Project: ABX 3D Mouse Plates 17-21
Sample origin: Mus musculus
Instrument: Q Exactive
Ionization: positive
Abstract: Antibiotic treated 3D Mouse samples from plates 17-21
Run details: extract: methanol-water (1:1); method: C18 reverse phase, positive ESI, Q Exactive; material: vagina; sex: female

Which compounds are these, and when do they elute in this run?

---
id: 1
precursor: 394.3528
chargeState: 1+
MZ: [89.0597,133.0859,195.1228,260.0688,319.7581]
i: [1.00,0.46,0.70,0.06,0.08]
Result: Ion C21H48NO5+, likely [M+NH4]+ of C21H44O5; structure open. Class: Organooxygen compounds. (p = 0.97). RT = 7.5 min.
Candidates for C21H44O5 [M+NH4]+, with the chance of each: 2-[2-[2-(2-tridecoxyethoxy)ethoxy]ethoxy]ethanol, CCCCCCCCCCCCCOCCOCCOCCOCCO 0.13; 2-[2-[2-(2-tridecan-7-yloxyethoxy)ethoxy]ethoxy]ethanol, CCCCCCC(CCCCCC)OCCOCCOCCOCCO 0.06; CCCCCCCCCCCC(C)OCCOCCOCCOCCO (in silico) 0.04; other 0.77
Peaks: 195.1228 C8H19O5+

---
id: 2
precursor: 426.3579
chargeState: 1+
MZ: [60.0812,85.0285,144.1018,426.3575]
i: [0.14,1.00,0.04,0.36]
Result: Ion formula C25H48NO4+; adduct and structure open. Class: Fatty Acyls. (p = 1.00). RT = 6.8 min.
Peaks: 60.0812 C3H10N+; 85.0285 C4H5O2+; 144.1018 C7H14NO2+; 426.3575 C25H48NO4+ (precursor)

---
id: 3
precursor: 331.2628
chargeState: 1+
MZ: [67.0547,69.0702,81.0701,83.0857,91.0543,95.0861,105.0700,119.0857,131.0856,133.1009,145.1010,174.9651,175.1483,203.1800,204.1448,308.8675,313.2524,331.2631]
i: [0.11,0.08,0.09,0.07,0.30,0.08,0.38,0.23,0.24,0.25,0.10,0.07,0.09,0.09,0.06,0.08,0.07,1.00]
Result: Ion formula C22H35O2+; adduct and structure open. (p = 1.00). RT = 7.1 min.
Peaks: 67.0547 C5H7+; 69.0702 C5H9+; 81.0701 C6H9+; 83.0857 C6H11+; 91.0543 C7H7+; 95.0861 C7H11+; 105.0700 C8H9+; 119.0857 C9H11+; 131.0856 C10H11+; 133.1009 C10H13+; 145.1010 C11H13+; 175.1483 C13H19+; 203.1800 C15H23+; 313.2524 C22H33O+ loss of H2O; 331.2631 C22H35O2+ (precursor)

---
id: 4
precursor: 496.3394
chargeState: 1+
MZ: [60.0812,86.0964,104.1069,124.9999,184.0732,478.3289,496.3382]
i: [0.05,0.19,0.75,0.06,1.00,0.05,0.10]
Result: LPC 16:0, C24H50NO7P, [M+H]+; lysophosphatidylcholine by its class-specific fragments. RT = 6.6 min.
Peaks: 60.0812 C3H10N+; 86.0964 C5H12N+; 104.1069 C5H14NO+; 124.9999 C2H6O4P+; 184.0732 C5H15NO4P+; 478.3289 C24H49NO6P+ loss of H2O; 496.3382 C24H51NO7P+ (precursor)

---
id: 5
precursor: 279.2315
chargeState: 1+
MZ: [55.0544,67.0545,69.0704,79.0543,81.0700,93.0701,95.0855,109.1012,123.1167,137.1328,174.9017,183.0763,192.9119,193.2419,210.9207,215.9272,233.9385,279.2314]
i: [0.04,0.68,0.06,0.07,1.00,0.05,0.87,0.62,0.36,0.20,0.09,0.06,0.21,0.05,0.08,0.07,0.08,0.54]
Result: Ion formula C18H31O2+; adduct and structure open. Class: Fatty Acyls. (p = 1.00). RT = 7.5 min.
Peaks: 55.0544 C4H7+; 67.0545 C5H7+; 69.0704 C5H9+; 79.0543 C6H7+; 81.0700 C6H9+; 93.0701 C7H9+; 95.0855 C7H11+; 109.1012 C8H13+; 123.1167 C9H15+; 137.1328 C10H17+; 279.2314 C18H31O2+ (precursor)

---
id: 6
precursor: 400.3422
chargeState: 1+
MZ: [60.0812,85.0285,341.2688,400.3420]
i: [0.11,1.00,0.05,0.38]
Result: Ion formula C23H46NO4+; adduct and structure open. Class: Fatty Acyls. (p = 1.00). RT = 6.7 min.
Peaks: 60.0812 C3H10N+; 85.0285 C4H5O2+; 341.2688 C20H37O4+ loss of C3H9N; 400.3420 C23H46NO4+ (precursor)

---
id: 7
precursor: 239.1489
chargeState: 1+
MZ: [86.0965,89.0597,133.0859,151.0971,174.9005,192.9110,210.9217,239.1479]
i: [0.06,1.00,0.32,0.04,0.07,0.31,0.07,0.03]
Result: Ion formula C10H23O6+; adduct and structure open. Class: Organooxygen compounds. Possibly formed in the source. (p = 1.00). RT = 7.0 min.
Peaks: 89.0597 C4H9O2+; 133.0859 C6H13O3+; 239.1479 C10H23O6+ (precursor)

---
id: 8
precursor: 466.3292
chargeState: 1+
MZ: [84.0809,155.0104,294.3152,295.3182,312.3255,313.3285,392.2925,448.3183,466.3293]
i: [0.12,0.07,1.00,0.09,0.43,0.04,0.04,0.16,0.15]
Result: Ion C23H49NO6P+, likely [M+H]+ of C23H48NO6P; structure open. Class: Glycerophospholipids. (p = 0.96). RT = 7.0 min.
Peaks: 84.0809 C5H10N+; 155.0104 C3H8O5P+; 294.3152 C20H40N+; 312.3255 C20H42NO+; 392.2925 C20H43NO4P+ loss of C3H6O2; 448.3183 C23H47NO5P+ loss of H2O; 466.3293 C23H49NO6P+ (precursor)

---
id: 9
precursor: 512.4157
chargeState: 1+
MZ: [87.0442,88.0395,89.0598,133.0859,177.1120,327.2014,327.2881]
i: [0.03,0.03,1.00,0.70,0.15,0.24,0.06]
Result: Ion C26H58NO8+, likely [M+NH4]+ of C26H54O8; structure open. Class: Organooxygen compounds. (p = 0.96). RT = 7.0 min.
Candidates for C26H54O8 [M+NH4]+, with the chance of each: Dodecylheptaglycol, CCCCCCCCCCCCOCCOCCOCCOCCOCCOCCOCCO 0.30; CCCCCCCCCCC(C)OCCOCCOCCOCCOCCOCCOCCO (in silico) 0.05; other 0.65
Peaks: 89.0598 C4H9O2+; 133.0859 C6H13O3+; 177.1120 C8H17O4+; 327.2014 C14H31O8+

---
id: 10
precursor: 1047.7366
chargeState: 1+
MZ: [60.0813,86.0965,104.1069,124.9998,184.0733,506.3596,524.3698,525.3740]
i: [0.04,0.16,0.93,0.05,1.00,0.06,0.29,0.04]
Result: Ion formula C52H109N2O14P2+; adduct and structure open. Class: Glycerophospholipids. (p = 0.99). RT = 6.9 min.
Peaks: 86.0965 C5H12N+; 104.1069 C5H14NO+; 124.9998 C2H6O4P+; 184.0733 C5H15NO4P+; 506.3596 C26H53NO6P+

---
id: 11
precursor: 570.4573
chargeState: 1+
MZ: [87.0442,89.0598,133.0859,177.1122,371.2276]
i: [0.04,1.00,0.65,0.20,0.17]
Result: Ion C29H64NO9+, likely [M+NH4]+ of C29H60O9; structure open. Class: Organooxygen compounds. (p = 0.96). RT = 7.3 min.
Candidates for C29H60O9 [M+NH4]+, with the chance of each: CCCCCCCCCCCC(C)OCCOCCOCCOCCOCCOCCOCCOCCO 0.26; CCCCCCCCCCCCCOCCOCCOCCOCCOCCOCCOCCOCCO 0.14; CCCCCCCCCCC(CC)OCCOCCOCCOCCOCCOCCOCCOCCO (in silico) 0.04; CCCCCCC(CCCCCC)OCCOCCOCCOCCOCCOCCOCCOCCO (in silico) 0.03; other 0.53
Peaks: 87.0442 C4H7O2+; 89.0598 C4H9O2+; 133.0859 C6H13O3+; 177.1122 C8H17O4+; 371.2276 C16H35O9+

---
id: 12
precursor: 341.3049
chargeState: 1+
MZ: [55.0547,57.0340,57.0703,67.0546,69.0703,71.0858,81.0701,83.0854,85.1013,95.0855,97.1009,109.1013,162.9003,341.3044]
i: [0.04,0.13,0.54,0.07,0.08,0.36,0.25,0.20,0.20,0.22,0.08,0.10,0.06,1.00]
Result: Ion formula C21H41O3+; adduct and structure open. (p = 1.00). RT = 6.6 min.
Peaks: 55.0547 C4H7+; 57.0340 C3H5O+; 57.0703 C4H9+; 67.0546 C5H7+; 69.0703 C5H9+; 71.0858 C5H11+; 81.0701 C6H9+; 83.0854 C6H11+; 85.1013 C6H13+; 95.0855 C7H11+; 97.1009 C7H13+; 109.1013 C8H13+; 341.3044 C21H41O3+ (precursor)

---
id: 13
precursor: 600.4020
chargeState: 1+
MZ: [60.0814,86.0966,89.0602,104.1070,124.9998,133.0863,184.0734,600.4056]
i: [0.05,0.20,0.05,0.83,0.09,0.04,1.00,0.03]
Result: lysophosphatidylcholine; LPC 24:4; C32H58NO7P; [M+H]+. The chain is known only by its carbons and double bonds. RT = 7.0 min.
Peaks: 60.0814 C3H10N+; 86.0966 C5H12N+; 104.1070 C5H14NO+; 124.9998 C2H6O4P+; 184.0734 C5H15NO4P+; 600.4056 C32H59NO7P+ (precursor)

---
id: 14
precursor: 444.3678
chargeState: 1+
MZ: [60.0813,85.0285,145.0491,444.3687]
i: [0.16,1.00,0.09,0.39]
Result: [M+H]+ of CAR 18:0;O, C25H49NO5 (rule-based lipid annotation). Only the carbons, unsaturation and extra oxygens of the chain are known. RT = 6.6 min.
Peaks: 60.0813 C3H10N+; 85.0285 C4H5O2+; 145.0491 C6H9O4+; 444.3687 C25H50NO5+ (precursor)

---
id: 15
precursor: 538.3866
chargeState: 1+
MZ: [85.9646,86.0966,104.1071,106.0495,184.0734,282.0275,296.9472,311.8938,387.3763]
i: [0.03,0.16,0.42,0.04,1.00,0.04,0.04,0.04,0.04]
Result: lysophosphatidylcholine; LPC 19:0; C27H56NO7P; [M+H]+. RT = 7.1 min.
Peaks: 86.0966 C5H12N+; 104.1071 C5H14NO+; 106.0495 C3H8NO3+; 184.0734 C5H15NO4P+

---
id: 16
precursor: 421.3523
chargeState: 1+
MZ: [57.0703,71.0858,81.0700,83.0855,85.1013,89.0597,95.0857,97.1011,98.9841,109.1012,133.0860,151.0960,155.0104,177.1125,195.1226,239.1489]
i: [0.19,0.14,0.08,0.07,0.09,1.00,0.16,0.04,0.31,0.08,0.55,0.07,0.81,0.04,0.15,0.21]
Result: Ion C23H49O6+, likely [M+H]+ of C23H48O6; structure open. Class: Organooxygen compounds. (p = 0.91). RT = 7.4 min.
Candidates for C23H48O6 [M+H]+, with the chance of each: 2-[2-[2-[2-(2-tridecoxyethoxy)ethoxy]ethoxy]ethoxy]ethanol, CCCCCCCCCCCCCOCCOCCOCCOCCOCCO 0.12; CCCCCCCCCCCC(C)OCCOCCOCCOCCOCCO (in silico) 0.03; other 0.85
Peaks: 57.0703 C4H9+; 71.0858 C5H11+; 81.0700 C6H9+; 83.0855 C6H11+; 85.1013 C6H13+; 95.0857 C7H11+; 109.1012 C8H13+; 151.0960 C6H15O4+; 195.1226 C8H19O5+; 239.1489 C10H23O6+

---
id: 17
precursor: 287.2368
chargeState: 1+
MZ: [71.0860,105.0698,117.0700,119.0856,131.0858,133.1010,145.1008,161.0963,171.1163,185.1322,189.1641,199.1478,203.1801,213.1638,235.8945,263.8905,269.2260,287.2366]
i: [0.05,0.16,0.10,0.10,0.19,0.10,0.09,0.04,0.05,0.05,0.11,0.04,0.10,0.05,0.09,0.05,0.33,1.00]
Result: Ion formula C20H31O+; adduct and structure open. (p = 1.00). RT = 7.4 min.
Peaks: 71.0860 C5H11+; 105.0698 C8H9+; 117.0700 C9H9+; 119.0856 C9H11+; 131.0858 C10H11+; 133.1010 C10H13+; 145.1008 C11H13+; 161.0963 C11H13O+; 171.1163 C13H15+; 185.1322 C14H17+; 189.1641 C14H21+ loss of C6H10O; 199.1478 C15H19+ loss of C5H12O; 203.1801 C15H23+ loss of C5H8O; 213.1638 C16H21+ loss of C4H10O; 269.2260 C20H29+ loss of H2O; 287.2366 C20H31O+ (precursor)

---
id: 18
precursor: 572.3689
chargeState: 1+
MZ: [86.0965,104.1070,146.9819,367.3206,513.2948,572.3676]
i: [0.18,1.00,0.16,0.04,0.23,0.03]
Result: Ion C28H56NNaO7P+, likely [M+Na]+ of C28H56NO7P; structure open. Class: Glycerophospholipids. (p = 0.99). RT = 7.0 min.
Peaks: 86.0965 C5H12N+; 104.1070 C5H14NO+; 146.9819 C2H5NaO4P+; 513.2948 C25H47NaO7P+ loss of C3H9N; 572.3676 C28H56NNaO7P+ (precursor)

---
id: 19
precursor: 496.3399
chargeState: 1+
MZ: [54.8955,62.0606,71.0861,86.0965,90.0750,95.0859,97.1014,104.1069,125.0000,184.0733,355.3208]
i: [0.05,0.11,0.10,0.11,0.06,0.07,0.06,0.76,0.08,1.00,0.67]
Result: Ion formula C24H51NO7P+; adduct and structure open. Class: Glycerophospholipids. (p = 1.00). RT = 7.1 min.
Peaks: 62.0606 C2H8NO+; 71.0861 C5H11+; 86.0965 C5H12N+; 95.0859 C7H11+; 97.1014 C7H13+; 104.1069 C5H14NO+; 125.0000 C2H6O4P+; 184.0733 C5H15NO4P+; 355.3208 C22H43O3+

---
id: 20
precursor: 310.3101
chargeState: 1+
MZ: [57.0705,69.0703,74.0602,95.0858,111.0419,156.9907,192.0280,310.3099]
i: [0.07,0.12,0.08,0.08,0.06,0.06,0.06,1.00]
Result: Ion formula C20H40NO+; adduct and structure open. (p = 0.97). RT = 6.5 min.
Peaks: 57.0705 C4H9+; 69.0703 C5H9+; 74.0602 C3H8NO+; 95.0858 C7H11+; 310.3099 C20H40NO+ (precursor)

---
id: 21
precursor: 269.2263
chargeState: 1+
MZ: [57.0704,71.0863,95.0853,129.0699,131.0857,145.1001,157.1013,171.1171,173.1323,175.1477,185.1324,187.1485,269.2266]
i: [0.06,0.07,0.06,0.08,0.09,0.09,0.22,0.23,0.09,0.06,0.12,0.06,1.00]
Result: Ion formula C20H29+; adduct and structure open. (p = 1.00). RT = 7.3 min.
Peaks: 57.0704 C4H9+; 71.0863 C5H11+; 95.0853 C7H11+; 129.0699 C10H9+; 131.0857 C10H11+; 157.1013 C12H13+; 171.1171 C13H15+ loss of C7H14; 173.1323 C13H17+ loss of C7H12; 175.1477 C13H19+ loss of C7H10; 185.1324 C14H17+ loss of C6H12; 187.1485 C14H19+ loss of C6H10; 269.2266 C20H29+ (precursor)

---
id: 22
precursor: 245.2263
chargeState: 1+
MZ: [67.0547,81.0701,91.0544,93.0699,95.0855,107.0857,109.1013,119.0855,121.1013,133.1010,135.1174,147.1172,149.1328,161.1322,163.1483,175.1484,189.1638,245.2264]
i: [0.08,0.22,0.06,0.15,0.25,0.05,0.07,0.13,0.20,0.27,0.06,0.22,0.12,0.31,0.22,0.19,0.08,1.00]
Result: Ion formula C18H29+; adduct and structure open. (p = 1.00). RT = 7.3 min.
Peaks: 67.0547 C5H7+; 81.0701 C6H9+; 91.0544 C7H7+; 93.0699 C7H9+; 95.0855 C7H11+; 107.0857 C8H11+; 109.1013 C8H13+; 119.0855 C9H11+; 121.1013 C9H13+; 133.1010 C10H13+; 135.1174 C10H15+; 147.1172 C11H15+ loss of C7H14; 149.1328 C11H17+ loss of C7H12; 161.1322 C12H17+ loss of C6H12; 163.1483 C12H19+ loss of C6H10; 175.1484 C13H19+ loss of C5H10; 189.1638 C14H21+ loss of C4H8; 245.2264 C18H29+ (precursor)

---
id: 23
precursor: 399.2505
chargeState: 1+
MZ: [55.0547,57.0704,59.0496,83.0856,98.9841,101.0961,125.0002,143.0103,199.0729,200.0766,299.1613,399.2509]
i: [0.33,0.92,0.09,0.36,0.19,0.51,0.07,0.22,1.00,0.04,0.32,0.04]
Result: Best structure, with high confidence: Tri(butoxyethyl)phosphate, CCCCOCCOP(=O)(OCCOCCCC)OCCOCCCC (C18H39O7P, [M+H]+). Class: Organic phosphoric acids and derivatives. (p = 0.97). RT = 6.5 min.
Candidates for C18H39O7P [M+H]+, with the chance of each: Tri(butoxyethyl)phosphate, CCCCOCCOP(=O)(OCCOCCCC)OCCOCCCC 0.97; other 0.03
Peaks: 55.0547 C4H7+; 57.0704 C4H9+ (*CCCC); 59.0496 C3H7O+; 83.0856 C6H11+; 98.9841 H4O4P+; 101.0961 C6H13O+ (*CCOCCCC); 125.0002 C2H6O4P+; 143.0103 C2H8O5P+; 199.0729 C6H16O5P+; 299.1613 C12H28O6P+ (*OP(=O)(OCCOCCCC)OCCOCCCC); 399.2509 C18H40O7P+ (precursor)

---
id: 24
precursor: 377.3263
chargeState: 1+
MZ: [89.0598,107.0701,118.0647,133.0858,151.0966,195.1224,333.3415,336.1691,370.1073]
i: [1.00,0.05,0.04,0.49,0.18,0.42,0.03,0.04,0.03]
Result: Ion C21H45O5+, likely [M+H]+ of C21H44O5; structure open. (p = 0.97). RT = 7.4 min.
Candidates for C21H44O5 [M+H]+, with the chance of each: 2-[2-[2-(2-tridecoxyethoxy)ethoxy]ethoxy]ethanol, CCCCCCCCCCCCCOCCOCCOCCOCCO 0.46; 2-[2-[2-[2-(11-methyldodecoxy)ethoxy]ethoxy]ethoxy]ethanol, CC(C)CCCCCCCCCCOCCOCCOCCOCCO 0.03; other 0.51
Peaks: 107.0701 C4H11O3+; 151.0966 C6H15O4+; 195.1224 C8H19O5+

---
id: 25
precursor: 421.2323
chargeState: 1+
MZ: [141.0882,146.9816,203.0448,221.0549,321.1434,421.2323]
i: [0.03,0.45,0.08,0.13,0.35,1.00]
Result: Ion C18H39NaO7P+, likely [M+Na]+ of C18H39O7P; structure open. Class: Organic phosphoric acids and derivatives. (p = 1.00). RT = 6.6 min.
Candidates for C18H39O7P [M+Na]+, with the chance of each: Tri(butoxyethyl)phosphate, CCCCOCCOP(=O)(OCCOCCCC)OCCOCCCC 0.17; other 0.83
Peaks: 141.0882 C6H14NaO2+; 146.9816 C2H5NaO4P+; 203.0448 C6H13NaO4P+; 221.0549 C6H15NaO5P+; 321.1434 C12H27NaO6P+; 421.2323 C18H39NaO7P+ (precursor)

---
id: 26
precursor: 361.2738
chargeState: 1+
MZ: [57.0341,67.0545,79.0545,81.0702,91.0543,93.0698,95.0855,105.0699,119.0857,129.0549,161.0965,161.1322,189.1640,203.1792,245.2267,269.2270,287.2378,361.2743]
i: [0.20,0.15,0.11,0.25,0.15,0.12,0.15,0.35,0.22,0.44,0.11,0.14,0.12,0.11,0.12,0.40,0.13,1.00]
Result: Ion formula C23H37O3+; adduct and structure open. (p = 1.00). RT = 7.3 min.
Peaks: 57.0341 C3H5O+; 67.0545 C5H7+; 79.0545 C6H7+; 81.0702 C6H9+; 91.0543 C7H7+; 93.0698 C7H9+; 95.0855 C7H11+; 105.0699 C8H9+; 119.0857 C9H11+; 129.0549 C6H9O3+; 161.0965 C11H13O+; 161.1322 C12H17+; 189.1640 C14H21+; 203.1792 C15H23+; 245.2267 C18H29+; 269.2270 C20H29+ loss of C3H8O3; 287.2378 C20H31O+ loss of C3H6O2; 361.2743 C23H37O3+ (precursor)

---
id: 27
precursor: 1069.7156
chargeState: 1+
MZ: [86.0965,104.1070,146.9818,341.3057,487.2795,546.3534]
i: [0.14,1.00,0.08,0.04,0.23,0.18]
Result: Ion formula C52H108N2NaO14P2+; adduct and structure open. Class: Glycerophospholipids. (p = 0.99). RT = 6.9 min.
Peaks: 86.0965 C5H12N+; 104.1070 C5H14NO+; 146.9818 C2H5NaO4P+
